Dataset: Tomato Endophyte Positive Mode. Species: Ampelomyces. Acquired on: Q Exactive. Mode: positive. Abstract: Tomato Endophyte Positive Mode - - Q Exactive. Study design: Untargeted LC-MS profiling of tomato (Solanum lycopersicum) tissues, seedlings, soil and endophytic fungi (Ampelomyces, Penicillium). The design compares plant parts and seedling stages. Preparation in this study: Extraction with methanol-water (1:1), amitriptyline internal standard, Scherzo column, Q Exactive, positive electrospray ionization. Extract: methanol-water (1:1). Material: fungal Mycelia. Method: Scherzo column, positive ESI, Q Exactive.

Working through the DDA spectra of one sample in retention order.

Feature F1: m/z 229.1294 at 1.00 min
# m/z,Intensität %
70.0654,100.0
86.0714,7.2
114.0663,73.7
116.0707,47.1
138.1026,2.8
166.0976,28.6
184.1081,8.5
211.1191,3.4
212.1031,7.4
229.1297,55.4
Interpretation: N(delta)-(5-Methyl-4-oxo-2-imidazolin-2-yl)ornithine, C9H16N4O3, [M+H]+, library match (level 2). SMILES CC1N=C(NCCCC(N)C(=O)O)NC1=O The isomer Cc1[nH]c(NCCCC(N)C(=O)O)nc1O fits about as well. (Organic acids and derivatives / Carboxylic acids and derivatives).
Fragment ions: 229.1297 C9H17N4O3+ (precursor); 212.1031 C9H14N3O3+ (loss of NH3); 211.1191 C9H15N4O2+ (loss of H2O); 184.1081 C8H14N3O2+ (loss of CH3NO); 166.0976 C8H12N3O+ (loss of CH5NO2); 116.0707 C5H10NO2+ (loss of C4H7N3O); 114.0663 C4H8N3O+ (loss of C5H9NO2); 86.0714 C3H8N3+ (loss of C6H9NO3); 70.0654 C4H8N+ (loss of C5H9N3O3)

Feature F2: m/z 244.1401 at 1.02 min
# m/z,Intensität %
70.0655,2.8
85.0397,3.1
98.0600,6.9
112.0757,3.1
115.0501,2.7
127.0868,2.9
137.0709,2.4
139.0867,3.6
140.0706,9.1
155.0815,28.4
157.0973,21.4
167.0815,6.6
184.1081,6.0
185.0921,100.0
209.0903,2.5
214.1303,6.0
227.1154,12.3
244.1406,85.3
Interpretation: C9H18N5O3+; most likely C9H17N5O3 as [M+H]+. No structure assigned. Class: Carboxylic acids and derivatives.
Fragment ions: 244.1406 C9H18N5O3+ (precursor); 214.1303 C8H16N5O2+ (loss of CH2O); 185.0921 C8H13N2O3+ (loss of CH5N3); 184.1081 C8H14N3O2+ (loss of CH4N2O); 167.0815 C8H11N2O2+ (loss of CH7N3O); 157.0973 C7H13N2O2+ (loss of C2H5N3O); 155.0815 C7H11N2O2+ (loss of C2H7N3O); 140.0706 C7H10NO2+ (loss of C2H8N4O); 98.0600 C5H8NO+ (loss of C4H10N4O2)

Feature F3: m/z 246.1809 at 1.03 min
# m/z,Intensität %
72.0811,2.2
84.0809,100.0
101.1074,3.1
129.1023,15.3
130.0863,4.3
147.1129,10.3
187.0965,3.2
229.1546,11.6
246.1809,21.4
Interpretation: C11H24N3O3+; most likely C11H23N3O3 as [M+H]+. No structure assigned. Class: Carboxylic acids and derivatives.
Structure candidates for C11H23N3O3 [M+H]+, most likely first: Lysylvaline, CC(C)C(NC(=O)C(N)CCCCN)C(=O)O (30%); Valyllysine, CC(C)C(N)C(=O)NC(CCCCN)C(=O)O (5%); other (65%)
Fragment ions: 246.1809 C11H24N3O3+ (precursor); 229.1546 C11H21N2O3+ (loss of NH3); 147.1129 C6H15N2O2+ (loss of C5H9NO); 130.0863 C6H12NO2+ (loss of C5H12N2O); 129.1023 C6H13N2O+ (loss of C5H11NO2); 84.0809 C5H10N+ (loss of C6H14N2O3)

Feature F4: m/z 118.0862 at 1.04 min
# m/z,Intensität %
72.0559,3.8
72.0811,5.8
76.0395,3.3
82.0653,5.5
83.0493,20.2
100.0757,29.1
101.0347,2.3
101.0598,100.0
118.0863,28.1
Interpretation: Composition C5H12NO2+; not identified further.
Fragment ions: 118.0863 C5H12NO2+ (precursor); 101.0598 C5H9O2+ (loss of NH3); 100.0757 C5H10NO+ (loss of H2O); 83.0493 C5H7O+ (loss of H2O + NH3); 82.0653 C5H8N+ (loss of 2 H2O); 72.0811 C4H10N+ (loss of CH2O2)

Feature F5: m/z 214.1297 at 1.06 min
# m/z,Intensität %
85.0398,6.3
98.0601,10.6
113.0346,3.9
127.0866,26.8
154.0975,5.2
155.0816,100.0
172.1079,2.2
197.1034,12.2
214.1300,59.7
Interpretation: Composition C8H16N5O2+; not identified further. Class: Carboxylic acids and derivatives.
Fragment ions: 214.1300 C8H16N5O2+ (precursor); 197.1034 C8H13N4O2+ (loss of NH3); 155.0816 C7H11N2O2+ (loss of CH5N3); 154.0975 C7H12N3O+ (loss of CH4N2O); 127.0866 C6H11N2O+ (loss of C2H5N3O); 98.0601 C5H8NO+ (loss of C3H8N4O); 85.0398 C3H5N2O+ (loss of C5H11N3O)

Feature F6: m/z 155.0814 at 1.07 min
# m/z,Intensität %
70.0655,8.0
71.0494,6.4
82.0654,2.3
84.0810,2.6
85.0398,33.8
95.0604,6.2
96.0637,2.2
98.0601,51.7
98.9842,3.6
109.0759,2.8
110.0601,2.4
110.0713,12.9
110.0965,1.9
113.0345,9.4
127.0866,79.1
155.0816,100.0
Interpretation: Composition C7H11N2O2+; not identified further. May be an in-source fragment. Possibly an in-source product of F2.
Fragment ions: 155.0816 C7H11N2O2+ (precursor); 127.0866 C6H11N2O+ (loss of CO); 113.0345 C4H5N2O2+ (loss of C3H6); 98.0601 C5H8NO+ (loss of C2H3NO); 95.0604 C5H7N2+ (loss of C2H4O2); 85.0398 C3H5N2O+ (loss of C4H6O); 71.0494 C4H7O+ (loss of C3H4N2O); 70.0655 C4H8N+ (loss of C3H3NO2)

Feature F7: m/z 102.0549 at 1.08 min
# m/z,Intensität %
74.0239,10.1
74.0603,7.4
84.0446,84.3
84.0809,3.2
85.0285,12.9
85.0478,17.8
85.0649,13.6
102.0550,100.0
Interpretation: Composition C4H8NO2+; not identified further.
Fragment ions: 102.0550 C4H8NO2+ (precursor); 85.0285 C4H5O2+ (loss of NH3); 84.0446 C4H6NO+ (loss of H2O); 74.0603 C3H8NO+ (loss of CO); 74.0239 C2H4NO2+ (loss of C2H4)

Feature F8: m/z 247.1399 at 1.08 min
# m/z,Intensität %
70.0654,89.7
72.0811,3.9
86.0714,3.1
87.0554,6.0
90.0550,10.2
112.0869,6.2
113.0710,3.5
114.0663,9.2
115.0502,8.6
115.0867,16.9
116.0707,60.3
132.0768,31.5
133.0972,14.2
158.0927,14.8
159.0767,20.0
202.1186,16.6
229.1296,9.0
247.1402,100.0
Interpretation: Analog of Targinine (CN=C(N)NCCCC(N)C(=O)O); mass difference +58.0055, +C2H2O2. Likely C9H18N4O4, observed as [M+H]+. The link is tentative.
Fragment ions: 247.1402 C9H19N4O4+ (precursor); 229.1296 C9H17N4O3+ (loss of H2O); 202.1186 C8H16N3O3+ (loss of CH3NO); 158.0927 C6H12N3O2+ (loss of C3H7NO2); 133.0972 C5H13N2O2+ (loss of C4H6N2O2); 132.0768 C4H10N3O2+ (loss of C5H9NO2); 116.0707 C5H10NO2+ (loss of C4H9N3O2); 115.0867 C5H11N2O+ (loss of C4H8N2O3); 115.0502 C4H7N2O2+ (loss of C5H12N2O2); 112.0869 C5H10N3+ (loss of C4H9NO4); 72.0811 C4H10N+ (loss of C5H9N3O4); 70.0654 C4H8N+ (loss of C5H11N3O4)

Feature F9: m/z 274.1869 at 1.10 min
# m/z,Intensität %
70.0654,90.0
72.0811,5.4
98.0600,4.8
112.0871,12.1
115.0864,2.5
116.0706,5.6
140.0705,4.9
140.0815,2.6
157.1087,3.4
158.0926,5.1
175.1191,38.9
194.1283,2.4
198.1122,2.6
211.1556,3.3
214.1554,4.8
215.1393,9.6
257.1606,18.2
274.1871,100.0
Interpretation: C11H24N5O3+; most likely C11H23N5O3 as [M+H]+. No structure assigned. Class: Carboxylic acids and derivatives.
Structure candidates for C11H23N5O3 [M+H]+, most likely first: Arg-Val, CC(C)C(NC(=O)C(N)CCCNC(=N)N)C(=O)O (20%); other (80%)
Fragment ions: 274.1871 C11H24N5O3+ (precursor); 257.1606 C11H21N4O3+ (loss of NH3); 215.1393 C10H19N2O3+ (loss of CH5N3); 214.1554 C10H20N3O2+ (loss of CH4N2O); 175.1191 C6H15N4O2+ (loss of C5H9NO); 158.0926 C6H12N3O2+ (loss of C5H12N2O); 140.0705 C7H10NO2+ (loss of C4H14N4O); 116.0706 C5H10NO2+ (loss of C6H14N4O); 112.0871 C5H10N3+ (loss of C6H14N2O3); 98.0600 C5H8NO+ (loss of C6H16N4O2); 72.0811 C4H10N+; 70.0654 C4H8N+

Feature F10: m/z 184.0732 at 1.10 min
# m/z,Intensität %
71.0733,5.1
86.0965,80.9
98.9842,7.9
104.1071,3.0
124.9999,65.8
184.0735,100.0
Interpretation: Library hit: Phosphocholine; C5H15NO4P; [M]+; C[N+](C)(C)CCOP(=O)(O)O.
Fragment ions: 184.0735 C5H15NO4P+ (precursor); 124.9999 C2H6O4P+ (loss of C3H9N); 104.1071 C5H14NO+ choline; 98.9842 H4O4P+ (loss of C5H11N); 86.0965 C5H12N+ (loss of H3PO4)

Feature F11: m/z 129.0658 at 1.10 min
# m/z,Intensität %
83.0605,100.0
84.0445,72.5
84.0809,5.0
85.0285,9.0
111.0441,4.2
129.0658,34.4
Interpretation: Composition C5H9N2O2+; not identified further.
Structure candidates, most likely first: Glutamine, NC(=O)CCC(N)C(=O)O as [M+H-H2O]+ (30%); 2-Amino-4-cyanobutanoic acid, N#CCCC(N)C(=O)O as [M+H]+ (17%); 5-amino-3,4-dihydro-2H-pyrrole-2-carboxylic acid, NC1=NC(C(=O)O)CC1 as [M+H]+ (6%); other (47%)
Fragment ions: 129.0658 C5H9N2O2+ (precursor); 85.0285 C4H5O2+ (loss of CH4N2); 84.0445 C4H6NO+ (loss of CH3NO); 83.0605 C4H7N2+ (loss of CH2O2)

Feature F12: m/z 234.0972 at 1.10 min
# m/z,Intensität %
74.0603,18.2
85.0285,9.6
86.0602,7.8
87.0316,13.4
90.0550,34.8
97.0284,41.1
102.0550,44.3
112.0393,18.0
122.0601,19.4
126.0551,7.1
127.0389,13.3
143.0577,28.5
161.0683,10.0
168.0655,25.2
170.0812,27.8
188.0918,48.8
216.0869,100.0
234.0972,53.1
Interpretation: Composition C9H16NO6+; not identified further. Class: Carboxylic acids and derivatives.
Fragment ions: 234.0972 C9H16NO6+ (precursor); 216.0869 C9H14NO5+ (loss of H2O); 188.0918 C8H14NO4+ (loss of CH2O2); 170.0812 C8H12NO3+ (loss of CH2O2 + H2O); 168.0655 C8H10NO3+ (loss of CH6O3); 127.0389 C6H7O3+ (loss of C3H9NO3); 126.0551 C6H8NO2+ (loss of C3H8O4); 122.0601 C7H8NO+ (loss of C2H8O5); 112.0393 C5H6NO2+ (loss of C4H10O4); 102.0550 C4H8NO2+ (loss of C5H8O4); 97.0284 C5H5O2+ (loss of C4H11NO4); 90.0550 C3H8NO2+ (loss of C6H8O4); 86.0602 C4H8NO+ (loss of C5H8O5); 85.0285 C4H5O2+ (loss of C5H11NO4); 74.0603 C3H8NO+ (loss of C6H8O5)

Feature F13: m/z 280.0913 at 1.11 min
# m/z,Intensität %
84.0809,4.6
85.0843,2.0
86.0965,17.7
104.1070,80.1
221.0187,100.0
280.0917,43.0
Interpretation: [M+Na]+ of C8H20NO6P: Glycero-3-phosphocholine, C[N+](C)(C)CCOP(=O)([O-])OCC(O)CO. Class: Glycerophospholipids.
Structure candidates for C8H20NO6P [M+Na]+, most likely first: Glycero-3-phosphocholine, C[N+](C)(C)CCOP(=O)([O-])OCC(O)CO (98%); other (2%)
Fragment ions: 280.0917 C8H20NNaO6P+ (precursor); 221.0187 C5H11NaO6P+ from *CCOP(=O)([O-])OCC(O)CO; 104.1070 C5H14NO+ choline; 86.0965 C5H12N+ (loss of C3H8NaO6P); 84.0809 C5H10N+ (loss of C3H10NaO6P)

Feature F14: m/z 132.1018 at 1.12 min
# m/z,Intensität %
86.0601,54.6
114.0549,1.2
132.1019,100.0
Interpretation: Composition C6H14NO2+; not identified further.
Fragment ions: 132.1019 C6H14NO2+ (precursor); 86.0601 C4H8NO+ (loss of C2H6O)

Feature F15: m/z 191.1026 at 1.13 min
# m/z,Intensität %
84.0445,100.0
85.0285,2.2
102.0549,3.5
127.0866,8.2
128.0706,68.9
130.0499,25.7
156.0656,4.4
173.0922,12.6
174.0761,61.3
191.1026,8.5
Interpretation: Level 3: related to the [M+H]+ ion of Glutamylglycine, NC(CCC(=O)NCC(=O)O)C(=O)O, with +H2 -O (-13.9793 Da). Ion C7H15N2O4+, neutral C7H14N2O4. The scaffold is a hypothesis.
Fragment ions: 191.1026 C7H15N2O4+ (precursor); 174.0761 C7H12NO4+ (loss of NH3); 130.0499 C5H8NO3+ (loss of C2H7NO); 128.0706 C6H10NO2+ (loss of CH5NO2); 102.0549 C4H8NO2+ (loss of C3H7NO2); 85.0285 C4H5O2+ (loss of C3H10N2O2); 84.0445 C4H6NO+ (loss of C3H9NO3)

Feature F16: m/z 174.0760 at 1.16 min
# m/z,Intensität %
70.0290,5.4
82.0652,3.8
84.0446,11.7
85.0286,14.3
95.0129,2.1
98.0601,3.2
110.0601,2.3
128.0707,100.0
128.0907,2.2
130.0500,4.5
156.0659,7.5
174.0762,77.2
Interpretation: Composition C7H12NO4+; not identified further.
Fragment ions: 174.0762 C7H12NO4+ (precursor); 156.0659 C7H10NO3+ (loss of H2O); 130.0500 C5H8NO3+ (loss of C2H4O); 128.0707 C6H10NO2+ (loss of CH2O2); 85.0286 C4H5O2+ (loss of C3H7NO2); 84.0446 C4H6NO+ (loss of C3H6O3); 70.0290 C3H4NO+ (loss of C4H8O3)

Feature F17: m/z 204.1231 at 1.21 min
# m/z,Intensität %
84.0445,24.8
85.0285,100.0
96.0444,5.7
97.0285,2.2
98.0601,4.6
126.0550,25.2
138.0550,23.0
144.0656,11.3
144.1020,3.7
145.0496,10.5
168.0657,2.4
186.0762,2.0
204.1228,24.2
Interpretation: Composition C9H18NO4+; not identified further. Class: Fatty Acyls.
Fragment ions: 204.1228 C9H18NO4+ (precursor); 145.0496 C6H9O4+ (loss of C3H9N); 144.0656 C6H10NO3+ (loss of C3H8O); 138.0550 C7H8NO2+ (loss of C2H10O2); 126.0550 C6H8NO2+ (loss of C3H10O2); 98.0601 C5H8NO+ (loss of C4H10O3); 96.0444 C5H6NO+ (loss of C4H12O3); 85.0285 C4H5O2+ (loss of C5H13NO2); 84.0445 C4H6NO+ (loss of C5H12O3)

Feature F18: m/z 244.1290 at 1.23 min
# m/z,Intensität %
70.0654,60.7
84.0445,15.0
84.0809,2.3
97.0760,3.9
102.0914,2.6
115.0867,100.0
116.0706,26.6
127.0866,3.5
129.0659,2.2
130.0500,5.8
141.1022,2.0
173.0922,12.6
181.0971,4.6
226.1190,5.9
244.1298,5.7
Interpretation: C10H18N3O4+; most likely C10H17N3O4 as [M+H]+. No structure assigned.
Structure candidates for C10H17N3O4 [M+H]+, most likely first: alanylglycyl-proline, CC(N)C(=O)NCC(=O)N1CCCC1C(=O)O (44%); CC(N)C(=O)NCC(=O)OC(=O)C1CCCN1 (3%); CC(N)C(=O)N(CC(=O)O)C(=O)C1CCCN1 (3%); other (50%)
Fragment ions: 244.1298 C10H18N3O4+ (precursor); 226.1190 C10H16N3O3+ (loss of H2O); 181.0971 C9H13N2O2+ (loss of CH5NO2); 173.0922 C7H13N2O3+ (loss of C3H5NO); 130.0500 C5H8NO3+ (loss of C5H10N2O); 116.0706 C5H10NO2+ (loss of C5H8N2O2); 115.0867 C5H11N2O+ (loss of C5H7NO3); 84.0445 C4H6NO+ (loss of C6H12N2O3); 70.0654 C4H8N+ (loss of C6H10N2O4)

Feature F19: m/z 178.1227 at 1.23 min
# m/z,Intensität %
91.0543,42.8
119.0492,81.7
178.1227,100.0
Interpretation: Composition C11H16NO+; not identified further.
Structure candidates for C11H16NO [M]+, most likely first: [(E)-2-(4-hydroxyphenyl)ethenyl]-trimethylazanium, C[N+](C)(C)C=Cc1ccc(O)cc1 (12%); trimethyl(phenacyl)azanium, C[N+](C)(C)CC(=O)c1ccccc1 (10%); trimethyl-(4-methylbenzoyl)azanium, Cc1ccc(C(=O)[N+](C)(C)C)cc1 (6%); (2-formylphenyl)methyl-trimethylazanium, C[N+](C)(C)Cc1ccccc1C=O (5%); other (67%)
Fragment ions: 178.1227 C11H16NO+ (precursor); 119.0492 C8H7O+ (loss of C3H9N); 91.0543 C7H7+ (loss of C4H9NO)

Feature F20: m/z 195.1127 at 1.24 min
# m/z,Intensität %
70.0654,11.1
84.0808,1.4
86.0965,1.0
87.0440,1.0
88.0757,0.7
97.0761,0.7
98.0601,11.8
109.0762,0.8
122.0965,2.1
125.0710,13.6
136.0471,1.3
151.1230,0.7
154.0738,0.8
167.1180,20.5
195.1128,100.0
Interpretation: Composition C10H15N2O2+; not identified further. Class: Carboxylic acids and derivatives.
Fragment ions: 195.1128 C10H15N2O2+ (precursor); 167.1180 C9H15N2O+ (loss of CO); 125.0710 C6H9N2O+ (loss of C4H6O); 122.0965 C8H12N+ (loss of C2H3NO2); 98.0601 C5H8NO+ (loss of C5H7NO); 87.0440 C4H7O2+ (loss of C6H8N2); 86.0965 C5H12N+ (loss of C5H3NO2); 84.0808 C5H10N+ (loss of C5H5NO2); 70.0654 C4H8N+ (loss of C6H7NO2)

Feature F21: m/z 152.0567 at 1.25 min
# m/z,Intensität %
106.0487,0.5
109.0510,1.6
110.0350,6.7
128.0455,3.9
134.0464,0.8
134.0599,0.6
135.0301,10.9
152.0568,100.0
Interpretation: C5H5N5O, seen as [M+H]+. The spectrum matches guanine, Nc1nc(O)c2[nH]cnc2n1 (MSI level 2). Compound class: Imidazopyrimidines.
Fragment ions: 152.0568 C5H6N5O+ (precursor); 135.0301 C5H3N4O+ (loss of NH3); 134.0464 C5H4N5+ (loss of H2O); 110.0350 C4H4N3O+ (loss of CH2N2); 109.0510 C4H5N4+ (loss of HNCO)

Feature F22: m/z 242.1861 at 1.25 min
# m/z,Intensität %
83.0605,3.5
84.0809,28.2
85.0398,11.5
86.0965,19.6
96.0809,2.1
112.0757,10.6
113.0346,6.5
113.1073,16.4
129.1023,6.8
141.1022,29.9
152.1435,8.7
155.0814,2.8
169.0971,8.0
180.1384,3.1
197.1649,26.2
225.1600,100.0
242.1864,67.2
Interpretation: C12H24N3O2+; most likely C12H23N3O2 as [M+H]+. No structure assigned.
Structure candidates for C12H23N3O2 [M+H]+, most likely first: 3-(4-aminobutyl)-6-(2-methylpropyl)piperazine-2,5-dione, CC(C)CC1NC(=O)C(CCCCN)NC1=O (23%); 3-(4-aminobutyl)-6-[(2S)-butan-2-yl]piperazine-2,5-dione, CCC(C)C1NC(=O)C(CCCCN)NC1=O (in silico) (10%); other (67%)
Fragment ions: 242.1864 C12H24N3O2+ (precursor); 225.1600 C12H21N2O2+ (loss of NH3); 197.1649 C11H21N2O+ (loss of CH3NO); 169.0971 C8H13N2O2+ (loss of C4H11N); 152.1435 C10H18N+ (loss of C2H6N2O2); 141.1022 C7H13N2O+ (loss of C5H11NO); 129.1023 C6H13N2O+ (loss of C6H11NO); 113.1073 C6H13N2+ (loss of C6H11NO2); 113.0346 C4H5N2O2+ (loss of C8H19N); 112.0757 C6H10NO+ (loss of C6H14N2O); 86.0965 C5H12N+ (loss of C7H12N2O2); 85.0398 C3H5N2O+ (loss of C9H19NO); 84.0809 C5H10N+ (loss of C7H14N2O2)

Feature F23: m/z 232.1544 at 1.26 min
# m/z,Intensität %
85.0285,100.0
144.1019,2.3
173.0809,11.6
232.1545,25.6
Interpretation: Fragments are those of a acylcarnitine. Mass fits CAR 4:0, C11H21NO4, as [M+H]+.
Fragment ions: 232.1545 C11H22NO4+ (precursor); 173.0809 C8H13O4+ (loss of C3H9N); 85.0285 C4H5O2+ (loss of C7H17NO2)

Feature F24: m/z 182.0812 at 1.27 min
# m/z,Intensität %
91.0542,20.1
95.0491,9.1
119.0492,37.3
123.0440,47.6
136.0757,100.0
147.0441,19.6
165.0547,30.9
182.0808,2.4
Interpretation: [M+H]+, C9H11NO3, NC(Cc1ccc(O)cc1)C(=O)O, Tyrosine [level 2]. (Organic acids and derivatives / Carboxylic acids and derivatives).
Fragment ions: 182.0808 C9H12NO3+ (precursor); 165.0547 C9H9O3+ (loss of NH3); 147.0441 C9H7O2+ (loss of H2O + NH3); 136.0757 C8H10NO+ (loss of CH2O2); 123.0440 C7H7O2+ (loss of C2H5NO); 119.0492 C8H7O+ (loss of CH5NO2); 95.0491 C6H7O+ (loss of C3H5NO2); 91.0542 C7H7+ (loss of C2H5NO3)

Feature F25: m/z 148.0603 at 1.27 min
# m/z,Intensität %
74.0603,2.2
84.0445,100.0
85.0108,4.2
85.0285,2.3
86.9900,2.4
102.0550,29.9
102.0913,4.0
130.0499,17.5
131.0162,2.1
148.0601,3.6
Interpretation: [M+H]+ of C5H9NO4: glutamic acid, NC(CCC(=O)O)C(=O)O. Class: Carboxylic acids and derivatives.
Structure candidates for C5H9NO4 [M+H]+, most likely first: glutamic acid, NC(CCC(=O)O)C(=O)O (92%); other (8%)
Fragment ions: 148.0601 C5H10NO4+ (precursor); 130.0499 C5H8NO3+ (loss of H2O); 102.0550 C4H8NO2+ (loss of CH2O2); 84.0445 C4H6NO+ (loss of CH2O2 + H2O)

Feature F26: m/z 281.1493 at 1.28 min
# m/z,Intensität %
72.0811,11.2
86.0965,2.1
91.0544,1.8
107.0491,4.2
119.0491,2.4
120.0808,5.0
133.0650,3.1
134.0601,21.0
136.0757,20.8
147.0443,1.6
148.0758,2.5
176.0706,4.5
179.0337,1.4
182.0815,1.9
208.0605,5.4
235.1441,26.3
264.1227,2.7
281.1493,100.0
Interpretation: C14H21N2O4+; most likely C14H20N2O4 as [M+H]+. No structure assigned.
Structure candidates for C14H20N2O4 [M+H]+, most likely first: CCCNCC(=O)NC(Cc1ccc(O)cc1)C(=O)O (11%); CC(C)NCC(=O)NC(Cc1ccc(O)cc1)C(=O)O (8%); 2-(5-aminopentanoylamino)-3-(4-hydroxyphenyl)propanoic acid, NCCCCC(=O)NC(Cc1ccc(O)cc1)C(=O)O (7%); other (74%)
Fragment ions: 281.1493 C14H21N2O4+ (precursor); 264.1227 C14H18NO4+ (loss of NH3); 235.1441 C13H19N2O2+ (loss of CH2O2); 208.0605 C10H10NO4+ (loss of C4H11N); 182.0815 C9H12NO3+ (loss of C5H9NO); 179.0337 C9H7O4+ (loss of C5H14N2); 176.0706 C10H10NO2+ (loss of C4H11NO2); 148.0758 C9H10NO+ (loss of C5H11NO3); 147.0443 C9H7O2+ (loss of C5H14N2O2); 136.0757 C8H10NO+ (loss of C6H11NO3); 134.0601 C8H8NO+ (loss of C6H13NO3); 133.0650 C9H9O+ (loss of C5H12N2O3); 120.0808 C8H10N+ (loss of C6H11NO4); 119.0491 C8H7O+ (loss of C6H14N2O3); 107.0491 C7H7O+ (loss of C7H14N2O3); 91.0544 C7H7+ (loss of C7H14N2O4); 86.0965 C5H12N+ (loss of C9H9NO4); 72.0811 C4H10N+

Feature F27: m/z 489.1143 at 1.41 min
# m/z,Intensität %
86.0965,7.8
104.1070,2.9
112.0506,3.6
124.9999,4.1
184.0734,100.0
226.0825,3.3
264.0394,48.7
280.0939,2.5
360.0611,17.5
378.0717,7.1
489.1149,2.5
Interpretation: Neutral formula C14H26N4O11P2 ([M+H]+); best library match Citicoline, SMILES C[N+](C)(C)CCOP(=O)(O)OP(=O)([O-])OCC1OC(n2ccc(=N)nc2O)C(O)C1O. (Nucleosides, nucleotides, and analogues > Pyrimidine nucleotides).
Fragment ions: 489.1149 C14H27N4O11P2+ (precursor); 378.0717 C10H22NO10P2+ (loss of C4H5N3O); 360.0611 C10H20NO9P2+ (loss of C4H7N3O2); 226.0825 C9H12N3O4+ from *CC1OC(n2ccc(=N)nc2O)C(O)C1O; 184.0734 C5H15NO4P+ phosphocholine head group; 124.9999 C2H6O4P+; 112.0506 C4H6N3O+ from *n1ccc(=N)nc1O; 104.1070 C5H14NO+ choline; 86.0965 C5H12N+

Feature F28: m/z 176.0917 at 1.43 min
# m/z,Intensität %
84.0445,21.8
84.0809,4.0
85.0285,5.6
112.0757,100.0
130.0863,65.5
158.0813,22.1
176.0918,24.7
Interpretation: [M+H]+ of C7H13NO4; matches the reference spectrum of CCNC(CCC(=O)O)C(=O)O.
Fragment ions: 176.0918 C7H14NO4+ (precursor); 158.0813 C7H12NO3+ (loss of H2O); 130.0863 C6H12NO2+ (loss of CH2O2); 112.0757 C6H10NO+ (loss of CH2O2 + H2O); 85.0285 C4H5O2+ (loss of C3H9NO2); 84.0809 C5H10N+ (loss of C2H4O4); 84.0445 C4H6NO+ (loss of C3H8O3)

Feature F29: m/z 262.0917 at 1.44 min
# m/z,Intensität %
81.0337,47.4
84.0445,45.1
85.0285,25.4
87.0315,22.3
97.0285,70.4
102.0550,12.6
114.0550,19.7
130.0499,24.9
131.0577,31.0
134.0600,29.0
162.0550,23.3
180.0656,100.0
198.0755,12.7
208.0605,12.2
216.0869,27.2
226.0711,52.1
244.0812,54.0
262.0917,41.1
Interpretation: Composition C10H16NO7+; not identified further.
Fragment ions: 262.0917 C10H16NO7+ (precursor); 244.0812 C10H14NO6+ (loss of H2O); 226.0711 C10H12NO5+ (loss of 2 H2O); 216.0869 C9H14NO5+ (loss of CH2O2); 208.0605 C10H10NO4+ (loss of 3 H2O); 198.0755 C9H12NO4+ (loss of CH2O2 + H2O); 180.0656 C9H10NO3+ (loss of CH6O4); 162.0550 C9H8NO2+ (loss of CH8O5); 134.0600 C8H8NO+ (loss of C2H8O6); 130.0499 C5H8NO3+ (loss of C5H8O4); 114.0550 C5H8NO2+ (loss of C5H8O5); 102.0550 C4H8NO2+ (loss of C6H8O5); 97.0285 C5H5O2+ (loss of C5H11NO5); 85.0285 C4H5O2+ (loss of C6H11NO5); 84.0445 C4H6NO+ (loss of C6H10O6); 81.0337 C5H5O+ (loss of C5H11NO6)
